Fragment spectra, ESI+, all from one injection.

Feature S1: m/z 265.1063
83.049(189) = C5H7O+, 135.044(73) = C8H7O2+, 139.039(731) = C7H7O3+, 139.075(41) = C8H11O2+, 159.080(54) = C11H11O+, 167.070(50) = C9H11O3+ (loss of C5H6O2), 168.078(643) = C9H12O3+•, 177.090(48) = C11H13O2+ (loss of C3H4O3)
188.082(56), 191.106(75) = C12H15O2+ (loss of C2H2O3), 203.106(1000) = C13H15O2+ (loss of CH2O3), 204.109(68), 205.122(64), 219.101(74) = C13H15O3+ (loss of CH2O2), 247.096(278) = C14H15O4+ (loss of H2O), 265.106(833) = C14H17O5+ precursor
Result: Composition C14H17O5+; not identified further. Elutes at 5.9 min.

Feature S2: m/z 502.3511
81.070(62) = C6H9+, 93.070(51) = C7H9+, 95.085(135) = C7H11+, 107.049(1000) = C7H7O+, 107.085(106) = C8H11+, 108.052(48), 109.101(125) = C8H13+, 119.085(71) = C9H11+
121.101(75), 123.116(56) = C9H15+, 133.064(143) = C9H9O+, 133.101(63), 135.116(188) = C10H15+, 147.116(41), 149.132(57) = C11H17+, 150.091(77) = C9H12NO+
151.075(41) = C9H11O2+, 168.101(575) = C9H14NO2+, 175.148(47) = C13H19+, 194.081(75) = C10H12NO3+, 292.154(51) = C16H22NO4+, 466.330(144) = C30H44NO3+ (loss of 2 H2O), 469.291(69), 484.341(260) = C30H46NO4+ (loss of H2O)
485.344(43)
Result: Composition C30H48NO5+; not identified further. Elutes at 6.0 min.

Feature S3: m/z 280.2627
55.054(46) = C4H7+, 56.050(43) = C3H6N+, 57.070(26) = C4H9+, 58.029(22) = C2H4NO+, 60.044(15) = C2H6NO+, 67.054(98) = C5H7+, 68.049(14) = C4H6N+, 69.070(79) = C5H9+
71.085(17) = C5H11+, 79.054(47) = C6H7+, 81.070(114) = C6H9+, 82.065(34) = C5H8N+, 83.049(13) = C5H7O+, 83.085(61) = C6H11+, 86.060(26) = C4H8NO+, 91.054(32) = C7H7+
93.070(46) = C7H9+, 94.065(19) = C6H8N+, 95.085(116) = C7H11+, 96.080(16) = C6H10N+, 97.101(37) = C7H13+, 98.060(19) = C5H8NO+, 100.075(26) = C5H10NO+, 105.070(21) = C8H9+
107.085(36) = C8H11+, 109.101(54) = C8H13+, 119.085(31) = C9H11+, 121.101(36), 123.116(19) = C9H15+, 133.101(25), 135.080(15) = C9H11O+, 135.116(22) = C10H15+
183.065(25), 250.252(73) = C17H32N+ (loss of CH2O), 262.252(52) = C18H32N+ (loss of H2O), 280.263(1000) = C18H34NO+ precursor
Result: Composition C18H34NO+; not identified further. Elutes at 6.0 min.

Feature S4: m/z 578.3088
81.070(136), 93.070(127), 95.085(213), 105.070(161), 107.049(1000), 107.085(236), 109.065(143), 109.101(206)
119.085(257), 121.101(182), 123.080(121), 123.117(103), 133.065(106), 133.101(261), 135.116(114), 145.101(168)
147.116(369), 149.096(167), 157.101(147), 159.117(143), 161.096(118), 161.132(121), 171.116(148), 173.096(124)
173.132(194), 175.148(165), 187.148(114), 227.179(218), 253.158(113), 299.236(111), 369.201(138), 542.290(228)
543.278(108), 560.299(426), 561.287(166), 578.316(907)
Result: Unknown. Elutes at 5.9 min.

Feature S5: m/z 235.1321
83.013(24) = C4H3O2+, 83.049(33) = C5H7O+, 95.085(31) = C7H11+, 105.070(59) = C8H9+, 117.069(21) = C9H9+, 119.085(79) = C9H11+, 123.080(47) = C8H11O+, 129.069(23) = C10H9+
131.085(55) = C10H11+, 133.101(43), 139.039(91) = C7H7O3+ (loss of C7H12), 142.077(71) = C11H10+•, 144.093(58) = C11H12+•, 147.080(49) = C10H11O+ (loss of C4H8O2), 147.116(95), 151.075(24) = C9H11O2+ (loss of C5H8O)
151.111(24) = C10H15O+ (loss of C4H4O2), 157.101(146) = C12H13+ (loss of C2H6O3), 158.108(18), 159.116(159) = C12H15+ (loss of C2H4O3), 160.088(19), 161.096(56) = C11H13O+ (loss of C3H6O2), 165.091(21) = C10H13O2+ (loss of C4H6O), 174.103(21) = C12H14O+•
175.111(188) = C12H15O+ (loss of C2H4O2), 176.119(60) = C12H16O+•, 179.106(45) = C11H15O2+ (loss of C3H4O), 185.096(121) = C13H13O+ (loss of CH6O2), 189.127(134) = C13H17O+ (loss of CH2O2), 191.143(66) = C13H19O+ (loss of CO2), 193.122(80) = C12H17O2+ (loss of C2H2O), 202.098(21) = C13H14O2+•
203.106(107) = C13H15O2+ (loss of CH4O), 207.138(51) = C13H19O2+ (loss of CO), 217.122(26) = C14H17O2+ (loss of H2O), 235.132(1000) = C14H19O3+ precursor
Result: Composition C14H19O3+; not identified further. Class: Pyrans. Elutes at 5.8 min.

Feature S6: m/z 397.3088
69.070(214) = C5H9+, 81.070(116) = C6H9+, 93.070(51) = C7H9+, 95.085(68) = C7H11+, 97.065(52) = C6H9O+, 99.080(42) = C6H11O+, 105.069(50) = C8H9+, 107.049(63) = C7H7O+
107.085(65) = C8H11+, 109.101(161) = C8H13+, 119.085(63) = C9H11+, 121.101(78), 125.096(42) = C8H13O+, 131.085(45) = C10H11+, 133.101(90), 135.116(65) = C10H15+
143.085(61) = C11H11+, 145.101(131) = C11H13+, 147.116(272), 149.132(73) = C11H17+, 157.101(146) = C12H13+, 159.116(112) = C12H15+, 161.132(120) = C12H17+, 171.116(78) = C13H15+
173.132(56) = C13H17+, 213.163(40) = C16H21+, 215.179(62) = C16H23+, 253.194(1000) = C19H25+, 254.198(109), 283.241(92) = C21H31+, 379.298(118) = C27H39O+ (loss of H2O), 397.308(453) = C27H41O2+ precursor
Result: Composition C27H41O2+; not identified further. Elutes at 6.0 min.

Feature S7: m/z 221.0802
69.033(365) = C4H5O+, 83.049(58) = C5H7O+, 111.044(612) = C6H7O2+, 137.023(38) = C7H5O3+ (loss of C5H8O), 165.054(51) = C9H9O3+ (loss of C3H4O), 175.075(35) = C11H11O2+ (loss of CH2O2), 177.054(44) = C10H9O3+ (loss of C2H4O), 191.070(57) = C11H11O3+ (loss of CH2O)
193.085(111) = C11H13O3+ (loss of CO), 221.080(1000) = C12H13O4+ precursor
Result: Composition C12H13O4+; not identified further. Elutes at 6.0 min.

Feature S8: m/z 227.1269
83.049(41) = C5H7O+, 121.101(49), 139.039(188) = C7H7O3+ (loss of C5H12O), 139.075(195) = C8H11O2+ (loss of C4H8O2), 149.096(54) = C10H13O+ (loss of C2H6O3), 167.070(256) = C9H11O3+ (loss of C3H8O), 167.106(108) = C10H15O2+ (loss of C2H4O2), 168.077(56)
181.122(41) = C11H17O2+ (loss of CH2O2), 209.117(1000) = C12H17O3+ (loss of H2O), 210.120(61), 227.127(202) = C12H19O4+ precursor
Result: Ion C12H19O4+, likely [M+H]+ of C12H18O4; structure open. Class: Pyrans. Elutes at 5.9 min.
Structure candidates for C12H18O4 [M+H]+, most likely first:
  Scopupyrone, COc1cc(C(C)CC(C)O)oc(=O)c1C: 31%
  not listed: 69%

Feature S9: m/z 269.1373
69.070(70) = C5H9+, 81.070(78) = C6H9+, 83.049(61) = C5H7O+, 93.070(47) = C7H9+, 95.085(103) = C7H11+, 97.065(57) = C6H9O+, 107.085(68) = C8H11+, 109.101(87) = C8H13+
111.080(132) = C7H11O+, 113.059(188) = C6H9O2+, 119.086(52) = C9H11+, 121.101(61), 123.080(64) = C8H11O+, 131.085(62) = C10H11+, 136.061(66), 137.096(51) = C9H13O+
139.039(94) = C7H7O3+, 139.075(165) = C8H11O2+, 141.054(138) = C7H9O3+, 147.080(142) = C10H11O+, 149.096(50) = C10H13O+, 165.091(181) = C10H13O2+, 167.070(73) = C9H11O3+, 177.163(54)
179.106(97) = C11H15O2+ (loss of C3H6O3), 181.085(186) = C10H13O3+ (loss of C4H8O2), 192.077(125) = C11H12O3+•, 195.174(59), 207.101(250) = C12H15O3+ (loss of C2H6O2), 209.117(487) = C12H17O3+ (loss of C2H4O2), 224.104(215) = C12H16O4+•, 225.031(76)
225.111(409) = C12H17O4+ (loss of C2H4O), 233.116(72) = C14H17O3+ (loss of 2 H2O), 251.127(264) = C14H19O4+ (loss of H2O), 269.137(1000) = C14H21O5+ precursor
Result: Composition C14H21O5+; not identified further. Elutes at 6.0 min.

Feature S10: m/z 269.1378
67.054(45) = C5H7+, 81.070(71) = C6H9+, 95.085(80) = C7H11+, 105.069(46) = C8H9+, 107.085(72) = C8H11+, 109.101(55) = C8H13+, 111.080(128) = C7H11O+, 113.059(175) = C6H9O2+
119.085(47) = C9H11+, 121.101(53), 123.080(57) = C8H11O+, 131.085(51) = C10H11+, 135.080(62) = C9H11O+, 136.062(55), 137.096(50) = C9H13O+, 139.039(102) = C7H7O3+
139.075(144) = C8H11O2+, 141.054(122) = C7H9O3+, 147.080(137) = C10H11O+, 149.096(55) = C10H13O+, 165.091(152) = C10H13O2+, 167.070(82) = C9H11O3+, 177.090(42) = C11H13O2+ (loss of C3H8O3), 179.106(73) = C11H15O2+ (loss of C3H6O3)
181.085(156) = C10H13O3+ (loss of C4H8O2), 191.105(45) = C12H15O2+ (loss of C2H6O3), 192.078(120) = C11H12O3+•, 207.101(273) = C12H15O3+ (loss of C2H6O2), 209.117(447) = C12H17O3+ (loss of C2H4O2), 219.101(43) = C13H15O3+ (loss of CH6O2), 224.104(199) = C12H16O4+•, 225.031(60)
225.111(373) = C12H17O4+ (loss of C2H4O), 233.116(75) = C14H17O3+ (loss of 2 H2O), 251.127(295) = C14H19O4+ (loss of H2O), 269.138(1000) = C14H21O5+ precursor
Result: Composition C14H21O5+; not identified further. Elutes at 5.8 min.

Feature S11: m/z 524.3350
95.085(110) = C7H11+, 105.070(66) = C8H9+, 107.049(1000) = C7H7O+, 107.085(126) = C8H11+, 109.101(317) = C8H13+, 111.080(164) = C7H11O+, 113.096(98) = C7H13O+, 119.085(102) = C9H11+
121.101(91), 123.080(85) = C8H11O+, 133.064(194) = C9H9O+, 133.101(83), 135.080(95) = C9H11O+, 137.096(131) = C9H13O+, 145.101(64) = C11H13+, 147.116(94)
150.091(69) = C9H12NO+, 159.116(69) = C12H15+, 168.101(422) = C9H14NO2+, 173.132(92) = C13H17+, 187.148(66) = C14H19+, 194.081(130) = C10H12NO3+, 201.163(71) = C15H21+, 218.081(126) = C12H12NO3+
225.163(123) = C17H21+, 236.091(124) = C12H14NO4+, 279.210(124) = C21H27+, 297.220(107) = C21H29O+, 302.174(97) = C18H24NO3+, 315.230(109) = C21H31O2+, 339.231(108) = C23H31O2+, 357.241(222) = C23H33O3+
484.245(75), 488.315(69) = C32H42NO3+ (loss of 2 H2O), 506.327(187) = C32H44NO4+ (loss of H2O), 524.336(372) = C32H46NO5+ precursor
Result: Composition C32H46NO5+; not identified further. Elutes at 5.8 min.

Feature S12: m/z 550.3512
95.085(97) = C7H11+, 107.049(1000) = C7H7O+, 107.085(80) = C8H11+, 109.101(85) = C8H13+, 111.080(148) = C7H11O+, 113.096(251) = C7H13O+, 119.085(61) = C9H11+, 121.101(60)
123.080(48) = C8H11O+, 123.116(48) = C9H15+, 133.064(148) = C9H9O+, 133.101(53), 135.116(56) = C10H15+, 147.116(67), 150.091(75) = C9H12NO+, 157.101(147) = C12H13+
159.116(61) = C12H15+, 168.101(489) = C9H14NO2+, 171.116(71) = C13H15+, 173.132(60) = C13H17+, 185.132(55) = C14H17+, 187.148(74) = C14H19+, 194.081(60) = C10H12NO3+, 211.147(55) = C16H19+
213.163(48) = C16H21+, 218.080(79) = C12H12NO3+, 227.179(419) = C17H23+, 246.112(65) = C14H16NO3+, 251.179(65) = C19H23+, 281.225(110) = C21H29+, 299.236(137) = C21H31O+, 305.225(62) = C23H29+
323.236(71) = C23H31O+, 383.257(89) = C25H35O3+, 532.341(179) = C34H46NO4+ (loss of H2O), 550.355(68) = C34H48NO5+ precursor
Result: The ion is best explained as C34H48NO5+. Elutes at 6.0 min.

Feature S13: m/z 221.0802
69.033(356) = C4H5O+, 83.049(52) = C5H7O+, 111.044(582) = C6H7O2+, 137.023(38) = C7H5O3+ (loss of C5H8O), 165.054(45) = C9H9O3+ (loss of C3H4O), 175.075(32) = C11H11O2+ (loss of CH2O2), 177.054(49) = C10H9O3+ (loss of C2H4O), 191.070(55) = C11H11O3+ (loss of CH2O)
193.085(99) = C11H13O3+ (loss of CO), 221.080(1000) = C12H13O4+ precursor
Result: Composition C12H13O4+; not identified further. May be an in-source fragment. Elutes at 5.8 min.

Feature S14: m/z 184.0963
72.081(38) = C4H10N+, 81.070(21) = C6H9+, 83.049(23) = C5H7O+, 93.070(28) = C7H9+ (loss of C2H5NO3), 97.064(45) = C6H9O+ (loss of C3H5NO2), 111.080(30) = C7H11O+ (loss of C2H3NO2), 121.064(47) = C8H9O+ (loss of CH5NO2), 124.075(28) = C7H10NO+ (loss of C2H4O2)
125.059(319) = C7H9O2+ (loss of C2H5NO), 139.075(432) = C8H11O2+ (loss of CH3NO), 140.078(20), 141.054(19) = C7H9O3+ (loss of C2H5N), 142.049(48) = C6H8NO3+ (loss of C3H6), 142.077(38), 142.086(43) = C7H12NO2+ (loss of C2H2O), 157.085(55) = C8H13O3+ (loss of HCN)
157.101(28), 166.086(116) = C9H12NO2+ (loss of H2O), 167.070(246) = C9H11O3+ (loss of NH3), 184.096(1000) = C9H14NO3+ precursor
Result: Ion C9H14NO3+, likely [M+H]+ of C9H13NO3; structure open. Elutes at 5.9 min.
Structure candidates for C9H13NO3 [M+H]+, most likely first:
  3-Aipta, CC(=O)C1=C(O)C(C(C)C)NC1=O: 15%
  not listed: 85%

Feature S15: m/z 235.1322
83.012(24) = C4H3O2+, 83.049(28) = C5H7O+, 95.085(28) = C7H11+, 105.070(54) = C8H9+, 117.069(22) = C9H9+, 119.085(67) = C9H11+, 123.080(38) = C8H11O+, 129.070(23) = C10H9+
131.085(50) = C10H11+, 133.101(38), 139.039(76) = C7H7O3+ (loss of C7H12), 142.077(55) = C11H10+•, 144.093(51) = C11H12+•, 147.080(47) = C10H11O+ (loss of C4H8O2), 147.116(88), 151.075(22) = C9H11O2+ (loss of C5H8O)
151.111(29) = C10H15O+ (loss of C4H4O2), 157.101(132) = C12H13+ (loss of C2H6O3), 159.116(143) = C12H15+ (loss of C2H4O3), 161.096(52) = C11H13O+ (loss of C3H6O2), 165.091(18) = C10H13O2+ (loss of C4H6O), 174.103(21) = C12H14O+•, 175.076(16), 175.111(172) = C12H15O+ (loss of C2H4O2)
176.119(61) = C12H16O+•, 179.106(40) = C11H15O2+ (loss of C3H4O), 185.096(108) = C13H13O+ (loss of CH6O2), 189.127(123) = C13H17O+ (loss of CH2O2), 191.143(67) = C13H19O+ (loss of CO2), 193.122(70) = C12H17O2+ (loss of C2H2O), 202.098(23) = C13H14O2+•, 203.106(110) = C13H15O2+ (loss of CH4O)
207.137(49) = C13H19O2+ (loss of CO), 217.086(18), 217.121(26) = C14H17O2+ (loss of H2O), 235.132(1000) = C14H19O3+ precursor
Result: Composition C14H19O3+; not identified further. Class: Pyrans. Elutes at 6.0 min.

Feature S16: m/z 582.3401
81.070(56) = C6H9+, 93.070(73) = C7H9+, 95.049(75) = C6H7O+, 95.085(93) = C7H11+, 105.070(73) = C8H9+, 107.049(1000) = C7H7O+, 107.085(134) = C8H11+, 108.052(46)
109.065(99) = C7H9O+, 109.101(89) = C8H13+, 111.080(220) = C7H11O+, 119.085(78) = C9H11+, 121.101(90), 123.044(54) = C7H7O2+, 123.080(111) = C8H11O+, 125.096(78) = C8H13O+
133.064(185) = C9H9O+, 133.101(62), 145.101(72) = C11H13+, 147.116(101), 149.059(51) = C9H9O2+, 149.096(166) = C10H13O+, 150.090(67) = C9H12NO+, 157.101(55) = C12H13+
159.116(55) = C12H15+, 161.132(45) = C12H17+, 163.111(59) = C11H15O+, 167.106(50) = C10H15O2+, 168.101(312) = C9H14NO2+, 171.116(48) = C13H15+, 173.132(48) = C13H17+, 175.111(45) = C12H15O+
194.081(60) = C10H12NO3+, 218.081(68) = C12H12NO3+, 564.330(97) = C34H46NO6+ (loss of H2O), 582.345(111) = C34H48NO7+ precursor
Result: Best ion formula, uncertain: C34H48NO7+. Elutes at 6.0 min.

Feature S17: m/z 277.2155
55.054(77) = C4H7+, 67.054(164) = C5H7+, 69.070(126) = C5H9+, 79.054(198) = C6H7+, 81.070(269) = C6H9+, 83.085(104) = C6H11+, 91.054(86) = C7H7+, 93.070(439) = C7H9+
95.085(215) = C7H11+, 105.070(150) = C8H9+, 107.085(300) = C8H11+, 109.101(117) = C8H13+, 119.085(131) = C9H11+, 121.101(258), 123.116(50) = C9H15+, 131.085(47) = C10H11+
133.101(148), 135.116(237) = C10H15+, 145.101(59) = C11H13+, 147.116(156), 149.132(233) = C11H17+, 159.116(59) = C12H15+, 161.132(148) = C12H17+, 163.148(112) = C12H19+
165.127(82) = C11H17O+, 171.116(76), 175.148(70) = C13H19+, 185.132(46), 207.137(75) = C13H19O2+ (loss of C5H10), 217.194(47) = C16H25+ (loss of C2H4O2), 221.153(76) = C14H21O2+ (loss of C4H8), 231.064(92)
241.194(67) = C18H25+ (loss of 2 H2O), 259.059(104), 259.205(122) = C18H27O+ (loss of H2O), 277.215(1000) = C18H29O2+ precursor
Result: Composition C18H29O2+; not identified further. Elutes at 6.0 min.

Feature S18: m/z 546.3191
81.070(86) = C6H9+, 95.085(93) = C7H11+, 105.070(70) = C8H9+, 107.049(1000) = C7H7O+, 107.085(129) = C8H11+, 109.065(109) = C7H9O+, 109.101(152) = C8H13+, 119.085(103) = C9H11+
121.101(110), 123.044(101) = C7H7O2+, 133.064(230) = C9H9O+, 133.101(108), 135.117(89) = C10H15+, 147.116(113), 149.059(95) = C9H9O2+, 149.096(84) = C10H13O+
149.132(96) = C11H17+, 150.091(82) = C9H12NO+, 159.116(84) = C12H15+, 161.132(80) = C12H17+, 168.101(217) = C9H14NO2+, 173.132(108) = C13H17+, 184.096(89) = C9H14NO3+, 187.147(82) = C14H19+
194.081(99) = C10H12NO3+, 201.163(118) = C15H21+, 218.081(188) = C12H12NO3+, 234.112(77) = C13H16NO3+, 246.112(83) = C14H16NO3+, 253.194(73) = C19H25+, 295.205(154) = C21H27O+, 319.204(77) = C23H27O+
337.214(141) = C21H30NaO2+, 379.225(116) = C25H31O3+, 528.309(157) = C32H43NNaO4+ (loss of H2O), 546.319(907) = C32H45NNaO5+ precursor
Result: Composition C32H45NNaO5+; not identified further. Another ion of the same compound would help confirm this. Elutes at 6.0 min.

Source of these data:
Organism: Alternaria
Mass spectrometer: Q Exactive
Preparation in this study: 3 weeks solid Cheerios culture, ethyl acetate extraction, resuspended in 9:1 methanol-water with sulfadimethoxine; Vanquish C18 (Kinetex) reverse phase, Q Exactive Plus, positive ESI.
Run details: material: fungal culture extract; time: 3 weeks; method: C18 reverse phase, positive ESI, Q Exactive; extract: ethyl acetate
Project: Chemical and Genetic Fungal Diversity
Tags: LCMS, ALTERNARIA
